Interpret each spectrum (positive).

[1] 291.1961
dominant [over 25%] | 117.069 [C9H9+ (loss of C9H18O3)], 119.086 [C9H11+ (loss of C9H16O3)], 129.069 [C10H9+ (loss of C8H18O3)], 131.085 [C10H11+ (loss of C8H16O3)], 143.085 [C11H11+ (loss of C7H16O3)], 145.102 [C11H13+ (loss of C7H14O3)], 149.095 [C10H13O+ (loss of C8H14O2)], 157.103, 159.116 [C12H15+ (loss of C6H12O3)], 171.117 [C13H15+ (loss of C5H12O3)], 175.112 [C12H15O+ (loss of C6H12O2)], 255.175 [C18H23O+ (loss of 2 H2O)], 273.185 [C18H25O2+ (loss of H2O)], 291.195 [C18H27O3+ (precursor)]
intermediate [5 to 25%] | 105.070 [C8H9+ (loss of C10H18O3)], 107.085 [C8H11+ (loss of C10H16O3)], 121.101 [C9H13+ (loss of C9H14O3)], 133.101 [C10H13+ (loss of C8H14O3)], 137.096 [C9H13O+ (loss of C9H14O2)], 147.079, 147.117 [C11H15+ (loss of C7H12O3)], 151.074, 161.134, 185.096, 211.148 [C16H19+ (loss of C2H8O3)], 227.179 [C17H23+ (loss of CH2O2 + H2O)], 237.166, 274.188
ID: Ion formula C18H27O3+; adduct and structure open. Confidence 1.00. Retention time: 4.5 min.
Candidates for C18H26O3 [M+H]+, with the chance of each: Ecklonialactone A, CCC1OC(=O)CCCCC=CCC=CC2C1CC1OC12 47%; cymatherelactone, CCC1OC(=O)CCCCC=CC2C(CC3OC32)C2CC12 4%; none of these 49%

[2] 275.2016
dominant [over 25%] | 105.069 [C8H9+ (loss of C10H18O2)], 133.101 [C10H13+ (loss of C8H14O2)], 275.202 [C18H27O2+ (precursor)]
intermediate [5 to 25%] | 93.069 [C7H9+ (loss of C11H18O2)], 106.074, 107.087 [C8H11+ (loss of C10H16O2)], 109.068, 117.070 [C9H9+ (loss of C9H18O2)], 119.086 [C9H11+ (loss of C9H16O2)], 121.101 [C9H13+ (loss of C9H14O2)], 131.085 [C10H11+ (loss of C8H16O2)], 135.117 [C10H15+ (loss of C8H12O2)], 145.101 [C11H13+ (loss of C7H14O2)], 147.116 [C11H15+ (loss of C7H12O2)], 149.096 [C10H13O+ (loss of C8H14O)], 149.133 [C11H17+ (loss of C7H10O2)], 159.081 [C11H11O+ (loss of C7H16O)], 159.119, 161.098, 161.133 [C12H17+ (loss of C6H10O2)], 173.134, 175.109, 183.115, 185.131 [C14H17+ (loss of C4H10O2)], 203.141, 239.180 [C18H23+ (loss of 2 H2O)], 257.194, 273.180
ID: Ion formula C18H27O2+; adduct and structure open. Class: Fatty Acyls. Confidence 1.00. Retention time: 5.0 min.

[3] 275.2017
dominant [over 25%] | 275.201 [C18H27O2+ (precursor)]
intermediate [5 to 25%] | 91.054 [C7H7+ (loss of C11H20O2)], 105.069 [C8H9+ (loss of C10H18O2)], 107.085 [C8H11+ (loss of C10H16O2)], 119.087, 121.100 [C9H13+ (loss of C9H14O2)], 131.084, 133.100, 135.116 [C10H15+ (loss of C8H12O2)], 137.062, 145.100, 147.118 [C11H15+ (loss of C7H12O2)], 149.133 [C11H17+ (loss of C7H10O2)], 159.117 [C12H15+ (loss of C6H12O2)], 161.097 [C11H13O+ (loss of C7H14O)], 161.130, 171.114, 173.133 [C13H17+ (loss of C5H10O2)], 182.111, 185.133 [C14H17+ (loss of C4H10O2)], 219.175 [C15H23O+ (loss of C3H4O)], 229.196 [C17H25+ (loss of CH2O2)], 239.181, 257.190 [C18H25O+ (loss of H2O)], 259.205
minor [up to 5%] | 117.068, 181.124, 183.116
ID: Ion formula C18H27O2+; adduct and structure open. Confidence 1.00. Retention time: 5.0 min.

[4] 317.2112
dominant [over 25%] | 105.071 [C8H9+], 117.069 [C9H9+], 128.061 [C10H8+•], 129.069 [C10H9+ (loss of C10H20O3)], 131.085 [C10H11+ (loss of C10H18O3)], 141.070 [C11H9+ (loss of C9H20O3)], 143.085 [C11H11+ (loss of C9H18O3)], 145.100 [C11H13+ (loss of C9H16O3)], 155.086 [C12H11+ (loss of C8H18O3)], 157.101 [C12H13+ (loss of C8H16O3)], 159.116 [C12H15+ (loss of C8H14O3)], 169.100, 183.117 [C14H15+ (loss of C6H14O3)], 185.132 [C14H17+ (loss of C6H12O3)], 187.111 [C13H15O+ (loss of C7H14O2)], 203.144 [C14H19O+ (loss of C6H10O2)], 209.138, 221.153 [C14H21O2+ (loss of C6H8O)], 245.154 [C16H21O2+ (loss of C4H8O)], 281.190 [C20H25O+ (loss of 2 H2O)], 299.201 [C20H27O2+ (loss of H2O)], 317.210 [C20H29O3+ (precursor)]
intermediate [5 to 25%] | 133.066 [C9H9O+ (loss of C11H20O2)], 147.117 [C11H15+ (loss of C9H14O3)], 149.060 [C9H9O2+ (loss of C11H20O)], 171.117 [C13H15+ (loss of C7H14O3)], 175.114, 199.110
ID: Ion formula C20H29O3+; adduct and structure open. Confidence 1.00. Retention time: 5.2 min.

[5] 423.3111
dominant [over 25%] | 387.290 [C25H39O3+ (loss of 2 H2O)], 405.301 [C25H41O4+ (loss of H2O)], 423.311 [C25H43O5+ (precursor)]
intermediate [5 to 25%] | 105.072, 121.100 [C9H13+], 133.101 [C10H13+], 135.116 [C10H15+], 147.116 [C11H15+], 155.107 [C9H15O2+], 157.096, 159.120, 161.133 [C12H17+], 179.143 [C12H19O+], 187.112 [C13H15O+], 217.194 [C16H25+], 235.206 [C16H27O+ (loss of C9H16O4)], 251.200 [C16H27O2+ (loss of C9H16O3)], 275.202 [C18H27O2+ (loss of C7H16O3)], 277.215 [C18H29O2+ (loss of C7H14O3)], 289.216 [C19H29O2+ (loss of C6H14O3)], 293.211 [C18H29O3+ (loss of C7H14O2)], 359.293 [C24H39O2+ (loss of CH2O2 + H2O)], 369.277 [C25H37O2+ (loss of 3 H2O)], 371.294, 388.293, 389.307, 406.302, 407.316
ID: Ion formula C25H43O5+; adduct and structure open. Confidence 0.98. Retention time: 5.0 min.

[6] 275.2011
dominant [over 25%] | 119.085 [C9H11+ (loss of C9H16O2)], 275.201 [C18H27O2+ (precursor)]
intermediate [5 to 25%] | 91.054 [C7H7+ (loss of C11H20O2)], 105.070 [C8H9+ (loss of C10H18O2)], 107.085 [C8H11+ (loss of C10H16O2)], 117.070 [C9H9+ (loss of C9H18O2)], 121.100, 129.070 [C10H9+ (loss of C8H18O2)], 131.085 [C10H11+ (loss of C8H16O2)], 133.101 [C10H13+ (loss of C8H14O2)], 135.079, 135.117 [C10H15+ (loss of C8H12O2)], 143.086 [C11H11+ (loss of C7H16O2)], 145.101 [C11H13+ (loss of C7H14O2)], 147.117 [C11H15+ (loss of C7H12O2)], 157.100 [C12H13+ (loss of C6H14O2)], 159.117 [C12H15+ (loss of C6H12O2)], 161.131, 169.101, 173.132 [C13H17+ (loss of C5H10O2)], 175.148 [C13H19+ (loss of C5H8O2)], 183.116, 215.179 [C16H23+ (loss of C2H4O2)], 219.138 [C14H19O2+ (loss of C4H8)], 239.180 [C18H23+ (loss of 2 H2O)], 257.191 [C18H25O+ (loss of H2O)], 258.193, 273.184
ID: Ion formula C18H27O2+; adduct and structure open. Class: Fatty Acyls. Confidence 1.00. Retention time: 4.7 min.

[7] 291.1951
dominant [over 25%] | 131.085 [C10H11+ (loss of C8H16O3)], 133.100 [C10H13+ (loss of C8H14O3)], 145.103, 175.111 [C12H15O+ (loss of C6H12O2)], 195.138 [C12H19O2+ (loss of C6H8O)], 255.174 [C18H23O+ (loss of 2 H2O)], 273.185 [C18H25O2+ (loss of H2O)], 291.196 [C18H27O3+ (precursor)]
intermediate [5 to 25%] | 105.070 [C8H9+ (loss of C10H18O3)], 117.069 [C9H9+ (loss of C9H18O3)], 119.085 [C9H11+ (loss of C9H16O3)], 121.102 [C9H13+ (loss of C9H14O3)], 128.062 [C10H8+•], 129.070 [C10H9+ (loss of C8H18O3)], 135.116 [C10H15+ (loss of C8H12O3)], 143.085 [C11H11+ (loss of C7H16O3)], 147.116 [C11H15+ (loss of C7H12O3)], 149.132 [C11H17+ (loss of C7H10O3)], 159.117 [C12H15+ (loss of C6H12O3)], 169.102, 171.116 [C13H15+ (loss of C5H12O3)], 173.134, 177.129, 189.126, 193.122 [C12H17O2+ (loss of C6H10O)], 197.131 [C15H17+ (loss of C3H10O3)], 233.154 [C15H21O2+ (loss of C3H6O)], 237.165 [C18H21+ (loss of 3 H2O)]
ID: Ion formula C18H27O3+; adduct and structure open. Confidence 1.00. Retention time: 4.3 min.

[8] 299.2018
dominant [over 25%] | 117.070 [C9H9+ (loss of C11H18O2)], 129.070 [C10H9+ (loss of C10H18O2)], 131.086 [C10H11+ (loss of C10H16O2)], 133.101 [C10H13+ (loss of C10H14O2)], 143.085 [C11H11+ (loss of C9H16O2)], 145.101 [C11H13+ (loss of C9H14O2)], 157.101 [C12H13+ (loss of C8H14O2)], 159.116 [C12H15+ (loss of C8H12O2)], 171.116 [C13H15+ (loss of C7H12O2)], 183.115, 185.132 [C14H17+ (loss of C6H10O2)], 283.205, 299.202 [C20H27O2+ (precursor)]
intermediate [5 to 25%] | 105.070 [C8H9+ (loss of C12H18O2)], 119.085 [C9H11+ (loss of C11H16O2)], 128.062 [C10H8+•], 141.070 [C11H9+ (loss of C9H18O2)], 147.117 [C11H15+ (loss of C9H12O2)], 155.086 [C12H11+ (loss of C8H16O2)], 161.132 [C12H17+ (loss of C8H10O2)], 167.085 [C13H11+ (loss of C7H16O2)], 173.133 [C13H17+ (loss of C7H10O2)], 187.148 [C14H19+ (loss of C6H8O2)], 199.148 [C15H19+ (loss of C5H8O2)], 207.117, 209.131, 221.150, 281.187
ID: Ion formula C20H27O2+; adduct and structure open. Confidence 0.99. Retention time: 5.1 min.

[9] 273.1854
dominant [over 25%] | 91.053, 105.070 [C8H9+ (loss of C10H16O2)], 117.070 [C9H9+ (loss of C9H16O2)], 119.086 [C9H11+ (loss of C9H14O2)], 129.069 [C10H9+ (loss of C8H16O2)], 131.084, 133.101 [C10H13+ (loss of C8H12O2)], 143.086 [C11H11+ (loss of C7H14O2)], 145.102, 157.099, 159.116 [C12H15+ (loss of C6H10O2)], 169.101 [C13H13+ (loss of C5H12O2)], 171.116 [C13H15+ (loss of C5H10O2)], 173.131, 181.099, 183.114, 201.128 [C14H17O+ (loss of C4H8O)], 237.163 [C18H21+ (loss of 2 H2O)], 255.173 [C18H23O+ (loss of H2O)], 273.185 [C18H25O2+ (precursor)]
intermediate [5 to 25%] | 99.081 [C6H11O+ (loss of C12H14O)], 121.101 [C9H13+ (loss of C9H12O2)], 128.060, 141.069, 167.085, 205.121 [C13H17O2+ (loss of C5H8)], 239.180, 258.193
ID: Ion formula C18H25O2+; adduct and structure open. Confidence 0.99. Retention time: 4.3 min.

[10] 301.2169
dominant [over 25%] | 131.086 [C10H11+ (loss of C10H18O2)], 145.101 [C11H13+ (loss of C9H16O2)], 159.116 [C12H15+ (loss of C8H14O2)], 169.102 [C13H13+ (loss of C7H16O2)], 301.216 [C20H29O2+ (precursor)]
intermediate [5 to 25%] | 105.071 [C8H9+ (loss of C12H20O2)], 117.069 [C9H9+ (loss of C11H20O2)], 119.084 [C9H11+ (loss of C11H18O2)], 121.100 [C9H13+ (loss of C11H16O2)], 129.069 [C10H9+ (loss of C10H20O2)], 133.101 [C10H13+ (loss of C10H16O2)], 141.069 [C11H9+ (loss of C9H20O2)], 143.085 [C11H11+ (loss of C9H18O2)], 147.119, 155.086 [C12H11+ (loss of C8H18O2)], 157.102 [C12H13+ (loss of C8H16O2)], 161.097 [C11H13O+ (loss of C9H16O)], 171.118, 173.097 [C12H13O+ (loss of C8H16O)], 173.132 [C13H17+ (loss of C7H12O2)], 183.118, 189.162, 201.128 [C14H17O+ (loss of C6H12O)], 205.121 [C13H17O2+ (loss of C7H12)], 247.166, 265.195 [C20H25+ (loss of 2 H2O)], 283.207 [C20H27O+ (loss of H2O)], 285.222
ID: Ion formula C20H29O2+; adduct and structure open. Confidence 1.00. Retention time: 5.9 min.

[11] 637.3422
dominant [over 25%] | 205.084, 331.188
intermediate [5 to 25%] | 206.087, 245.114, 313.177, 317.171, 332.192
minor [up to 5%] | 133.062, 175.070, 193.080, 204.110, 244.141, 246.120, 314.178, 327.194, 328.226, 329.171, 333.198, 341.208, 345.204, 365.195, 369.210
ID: Not annotated. Retention time: 4.6 min.

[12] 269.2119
dominant [over 25%] | 155.107 [C9H15O2+ (loss of C7H14O)], 223.206 [C15H27O+ (loss of CH2O2)]
intermediate [5 to 25%] | 109.101 [C8H13+ (loss of C8H16O3)], 125.096 [C8H13O+ (loss of C8H16O2)], 141.127 [C9H17O+ (loss of C7H12O2)], 156.109, 224.209, 233.190 [C16H25O+ (loss of 2 H2O)], 251.202 [C16H27O2+ (loss of H2O)]
minor [up to 5%] | 93.071, 95.084, 97.100, 107.084 [C8H11+ (loss of C8H18O3)], 113.058, 113.094, 121.103, 123.118, 133.102, 135.116 [C10H15+ (loss of C6H14O3)], 137.096, 139.112 [C9H15O+ (loss of C7H14O2)], 159.116, 169.120, 195.137, 205.194, 215.182, 252.204, 269.212 [C16H29O3+ (precursor)]
ID: Ion formula C16H29O3+; adduct and structure open. Confidence 0.95. Retention time: 4.9 min.

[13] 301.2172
dominant [over 25%] | 105.069 [C8H9+ (loss of C12H20O2)], 117.071, 131.085 [C10H11+ (loss of C10H18O2)], 283.206 [C20H27O+ (loss of H2O)], 301.216 [C20H29O2+ (precursor)]
intermediate [5 to 25%] | 119.086 [C9H11+ (loss of C11H18O2)], 129.069, 130.076, 133.101 [C10H13+ (loss of C10H16O2)], 143.085 [C11H11+ (loss of C9H18O2)], 145.102 [C11H13+ (loss of C9H16O2)], 147.116 [C11H15+ (loss of C9H14O2)], 155.085 [C12H11+ (loss of C8H18O2)], 157.102 [C12H13+ (loss of C8H16O2)], 158.107, 159.117 [C12H15+ (loss of C8H14O2)], 169.101 [C13H13+ (loss of C7H16O2)], 175.147 [C13H19+ (loss of C7H10O2)], 183.115, 185.134, 187.149 [C14H19+ (loss of C6H10O2)], 201.129, 203.178 [C15H23+ (loss of C5H6O2)], 221.151, 241.195 [C18H25+ (loss of C2H4O2)], 267.208, 285.222, 299.204
ID: Ion formula C20H29O2+; adduct and structure open. Confidence 1.00. Retention time: 5.8 min.

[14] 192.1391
dominant [over 25%] | 119.049 [C8H7O+ (loss of C4H11N)], 192.139 [C12H18NO+ (precursor)]
intermediate [5 to 25%] | 91.054 [C7H7+ (loss of C5H11NO)], 120.053
minor [up to 5%] | 92.058, 100.074, 114.090, 118.066 [C8H8N+ (loss of C4H10O)]
ID: Ion formula C12H18NO+; adduct and structure open. Class: Benzene and substituted derivatives. Confidence 1.00. Retention time: 3.5 min.

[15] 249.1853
dominant [over 25%] | 121.101 [C9H13+ (loss of C7H12O2)], 135.117 [C10H15+ (loss of C6H10O2)], 249.185 [C16H25O2+ (precursor)]
intermediate [5 to 25%] | 93.070 [C7H9+ (loss of C9H16O2)], 105.071 [C8H9+ (loss of C8H16O2)], 107.086 [C8H11+ (loss of C8H14O2)], 109.065 [C7H9O+ (loss of C9H16O)], 117.069 [C9H9+ (loss of C7H16O2)], 119.084 [C9H11+ (loss of C7H14O2)], 133.101 [C10H13+ (loss of C6H12O2)], 147.118, 149.100, 149.132 [C11H17+ (loss of C5H8O2)], 157.099, 163.112 [C11H15O+ (loss of C5H10O)], 167.107 [C10H15O2+ (loss of C6H10)], 187.145, 189.163 [C14H21+ (loss of C2H4O2)], 193.121 [C12H17O2+ (loss of C4H8)], 213.162, 231.174 [C16H23O+ (loss of H2O)]
minor [up to 5%] | 91.052, 108.092, 131.085 [C10H11+ (loss of C6H14O2)], 136.125, 145.099, 207.141, 232.176
ID: Ion formula C16H25O2+; adduct and structure open. Class: Fatty Acyls. Confidence 1.00. Retention time: 5.8 min.

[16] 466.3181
dominant [over 25%] | 337.253 [C24H33O+ (loss of C2H11NO5)], 412.285 [C26H38NO3+ (loss of 3 H2O)], 413.288, 430.296 [C26H40NO4+ (loss of 2 H2O)]
intermediate [5 to 25%] | 145.102, 158.081 [C7H12NO3+ from *C(C)CCC(O)=NCC(=O)O], 159.117 [C12H15+], 185.132 [C14H17+], 199.148 [C15H19+], 209.133 [C16H17+], 211.148 [C16H19+], 213.163 [C16H21+], 225.164 [C17H21+], 227.143 [C16H19O+], 227.180 [C17H23+], 319.243 [C24H31+ (loss of C2H13NO6)], 338.257, 431.298, 448.306 [C26H42NO5+ (loss of H2O)], 466.316 [C26H44NO6+ (precursor)]
minor [up to 5%] | 147.118, 157.101 [C12H13+], 171.117 [C13H15+], 183.117 [C14H15+], 229.159 [C16H21O+], 241.195 [C18H25+], 293.226, 295.242
ID: [M+H]+ of glycocholic acid (C26H43NO6); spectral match. CC(CCC(O)=NCC(=O)O)C1CCC2C3C(O)CC4CC(O)CCC4(C)C3CC(O)C12C. Compound class: Lipids and lipid-like molecules > Steroids and steroid derivatives. Retention time: 3.0 min.

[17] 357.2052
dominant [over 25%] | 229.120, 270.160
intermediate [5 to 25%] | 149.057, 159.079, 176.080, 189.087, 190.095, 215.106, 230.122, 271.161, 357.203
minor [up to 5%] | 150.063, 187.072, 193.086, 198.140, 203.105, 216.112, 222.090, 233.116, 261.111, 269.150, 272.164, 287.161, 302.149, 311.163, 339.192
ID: Not annotated. Retention time: 5.0 min.

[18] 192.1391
dominant [over 25%] | 119.049 [C8H7O+ (loss of C4H11N)], 192.139 [C12H18NO+ (precursor)]
intermediate [5 to 25%] | 91.054 [C7H7+ (loss of C5H11NO)]
minor [up to 5%] | 92.056, 100.076, 118.066 [C8H8N+ (loss of C4H10O)], 120.052, 131.058, 135.045, 135.079, 190.098
ID: Ion formula C12H18NO+; adduct and structure open. Class: Benzene and substituted derivatives. Confidence 1.00. Retention time: 3.5 min.

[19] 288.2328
dominant [over 25%] | 117.070 [C9H9+ (loss of C10H21NO)], 288.233 [C19H30NO+ (precursor)]
intermediate [5 to 25%] | 105.071 [C8H9+ (loss of C11H21NO)], 118.073, 119.085 [C9H11+ (loss of C10H19NO)], 129.070 [C10H9+ (loss of C9H21NO)], 131.086 [C10H11+ (loss of C9H19NO)], 137.096 [C9H13O+ (loss of C10H17N)], 141.069 [C11H9+ (loss of C8H21NO)], 143.086 [C11H11+ (loss of C8H19NO)], 157.101 [C12H13+ (loss of C7H17NO)], 159.117 [C12H15+ (loss of C7H15NO)], 173.133 [C13H17+ (loss of C6H13NO)], 175.148 [C13H19+ (loss of C6H11NO)], 183.117, 219.139, 237.164, 255.174, 273.186
minor [up to 5%] | 91.053 [C7H7+ (loss of C12H23NO)], 115.055 [C9H7+ (loss of C10H23NO)], 132.087, 133.101 [C10H13+ (loss of C9H17NO)], 155.086 [C12H11+ (loss of C7H19NO)], 171.116 [C13H15+ (loss of C6H15NO)], 173.097, 181.103, 201.128 [C14H17O+ (loss of C5H13N)]
ID: Ion formula C19H30NO+; adduct and structure open. Confidence 0.98. Retention time: 4.3 min.

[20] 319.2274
dominant [over 25%] | 117.070 [C9H9+], 119.086 [C9H11+], 129.069 [C10H9+ (loss of C10H22O3)], 131.085 [C10H11+ (loss of C10H20O3)], 143.087, 145.102 [C11H13+ (loss of C9H18O3)], 163.148 [C12H19+ (loss of C8H12O3)], 183.117, 187.148 [C14H19+ (loss of C6H12O3)], 203.143 [C14H19O+ (loss of C6H12O2)], 223.170 [C14H23O2+ (loss of C6H8O)], 283.204 [C20H27O+ (loss of 2 H2O)], 301.218, 319.227 [C20H31O3+ (precursor)]
intermediate [5 to 25%] | 107.085 [C8H11+], 141.070 [C11H9+ (loss of C9H22O3)], 157.101 [C12H13+ (loss of C8H18O3)], 159.116 [C12H15+ (loss of C8H16O3)], 161.134, 185.131, 199.113, 201.128 [C14H17O+ (loss of C6H14O2)], 205.160, 219.139 [C14H19O2+ (loss of C6H12O)], 221.152, 265.195 [C20H25+ (loss of 3 H2O)], 299.201, 317.210
ID: Ion formula C20H31O3+; adduct and structure open. Confidence 1.00. Retention time: 5.8 min.

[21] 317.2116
dominant [over 25%] | 105.070 [C8H9+], 117.070 [C9H9+], 119.086 [C9H11+ (loss of C11H18O3)], 128.062 [C10H8+•], 129.071 [C10H9+ (loss of C10H20O3)], 131.085 [C10H11+ (loss of C10H18O3)], 133.100 [C10H13+ (loss of C10H16O3)], 143.086 [C11H11+ (loss of C9H18O3)], 145.100 [C11H13+ (loss of C9H16O3)], 161.132 [C12H17+ (loss of C8H12O3)], 171.117 [C13H15+ (loss of C7H14O3)], 183.117 [C14H15+ (loss of C6H14O3)], 185.133 [C14H17+ (loss of C6H12O3)], 203.142 [C14H19O+ (loss of C6H10O2)], 221.153 [C14H21O2+ (loss of C6H8O)], 299.201 [C20H27O2+ (loss of H2O)], 300.205, 317.211 [C20H29O3+ (precursor)]
intermediate [5 to 25%] | 155.086 [C12H11+ (loss of C8H18O3)], 157.101 [C12H13+ (loss of C8H16O3)], 159.116 [C12H15+ (loss of C8H14O3)], 161.097 [C11H13O+ (loss of C9H16O2)], 169.101 [C13H13+ (loss of C7H16O3)], 197.133 [C15H17+ (loss of C5H12O3)], 201.129, 219.139 [C14H19O2+ (loss of C6H10O)], 259.170 [C17H23O2+ (loss of C3H6O)], 281.189 [C20H25O+ (loss of 2 H2O)]
ID: Ion formula C20H29O3+; adduct and structure open. Confidence 1.00. Retention time: 5.0 min.

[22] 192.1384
dominant [over 25%] | 119.049 [C8H7O+ (loss of C4H11N)], 192.137 [C12H18NO+ (precursor)]
intermediate [5 to 25%] | 91.054 [C7H7+ (loss of C5H11NO)], 120.052
minor [up to 5%] | 118.068, 130.081, 175.112 [C12H15O+ (loss of NH3)]
ID: Ion formula C12H18NO+; adduct and structure open. Class: Benzene and substituted derivatives. Confidence 1.00. Retention time: 4.0 min.

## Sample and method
Sample origin: Cyanobacteria
Mass spectrometer: maXis
Study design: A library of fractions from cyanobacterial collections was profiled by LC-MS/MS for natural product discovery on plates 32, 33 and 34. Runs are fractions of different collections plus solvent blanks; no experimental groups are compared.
Data set: Cyanobacteria Plate 32 33 34
